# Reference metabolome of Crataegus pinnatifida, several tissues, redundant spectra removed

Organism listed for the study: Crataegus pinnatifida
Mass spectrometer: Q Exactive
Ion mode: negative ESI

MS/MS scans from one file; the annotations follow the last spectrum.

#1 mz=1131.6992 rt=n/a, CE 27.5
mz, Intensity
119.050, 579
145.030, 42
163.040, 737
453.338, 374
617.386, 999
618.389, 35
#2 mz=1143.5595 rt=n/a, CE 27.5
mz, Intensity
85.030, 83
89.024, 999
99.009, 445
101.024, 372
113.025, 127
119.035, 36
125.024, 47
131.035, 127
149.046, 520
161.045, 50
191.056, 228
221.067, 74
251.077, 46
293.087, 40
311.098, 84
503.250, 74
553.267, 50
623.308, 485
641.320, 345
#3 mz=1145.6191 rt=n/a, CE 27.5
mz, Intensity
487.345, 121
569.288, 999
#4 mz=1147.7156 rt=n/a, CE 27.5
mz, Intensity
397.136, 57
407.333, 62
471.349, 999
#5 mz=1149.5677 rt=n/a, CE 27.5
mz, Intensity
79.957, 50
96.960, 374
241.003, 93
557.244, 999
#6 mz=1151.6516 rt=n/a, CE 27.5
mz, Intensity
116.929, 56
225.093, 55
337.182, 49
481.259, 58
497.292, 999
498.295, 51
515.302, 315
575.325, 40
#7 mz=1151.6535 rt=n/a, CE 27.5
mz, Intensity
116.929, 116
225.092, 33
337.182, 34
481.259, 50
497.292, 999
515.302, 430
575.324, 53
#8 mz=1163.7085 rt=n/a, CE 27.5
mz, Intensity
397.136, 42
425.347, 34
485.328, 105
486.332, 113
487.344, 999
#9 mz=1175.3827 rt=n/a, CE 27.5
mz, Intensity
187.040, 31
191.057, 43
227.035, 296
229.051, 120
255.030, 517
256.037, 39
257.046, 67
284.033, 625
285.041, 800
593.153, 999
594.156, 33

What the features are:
1 (1131.6992): Unassigned.
2 (1143.5595): Composition C56H87O24-; not identified further.
Peaks: 85.030 = C4H5O2-; 89.024 = C3H5O3-; 99.009 = C4H3O3-; 101.024 = C4H5O3-; 113.025 = C5H5O3-; 125.024 = C6H5O3-; 131.035 = C5H7O4-; 149.046 = C5H9O5-; 161.045 = C6H9O5-; 191.056 = C7H11O6-; 221.067 = C8H13O7-; 251.077 = C9H15O8-; 293.087 = C11H17O9-; 311.098 = C11H19O10-; 503.250 = C24H39O11-; 641.320 = C32H49O13-
3 (1145.6191): Unknown.
4 (1147.7156): Not annotated.
5 (1149.5677): Unassigned.
6 (1151.6516): Composition C64H95O18-; not identified further. Likely class: Steroids and steroid derivatives.
Ranked candidates for C32H48O9 [2M-H]-: Oleandrin, COC1CC(OC2CCC3(C)C(CCC4C3CCC3(C)C(C5=CC(=O)OC5)C(OC(C)=O)CC43O)C2)OC(C)C1O 0.30; something else 0.70
Peaks: 225.093 = C15H13O2-; 337.182 = C22H25O3-; 481.259 = C29H37O6-; 497.292 = C30H41O6-; 515.302 = C30H43O7-
7 (1151.6535): Composition C64H95O18-; not identified further. Likely class: Steroids and steroid derivatives. Confidence 0.96.
Ranked candidates for C32H48O9 [2M-H]-: Oleandrin, COC1CC(OC2CCC3(C)C(CCC4C3CCC3(C)C(C5=CC(=O)OC5)C(OC(C)=O)CC43O)C2)OC(C)C1O 0.30; something else 0.70
Peaks: 481.259 = C29H37O6-; 497.292 = C30H41O6-; 515.302 = C30H43O7-
8 (1163.7085): No confident match or formula.
9 (1175.3827): Unassigned.
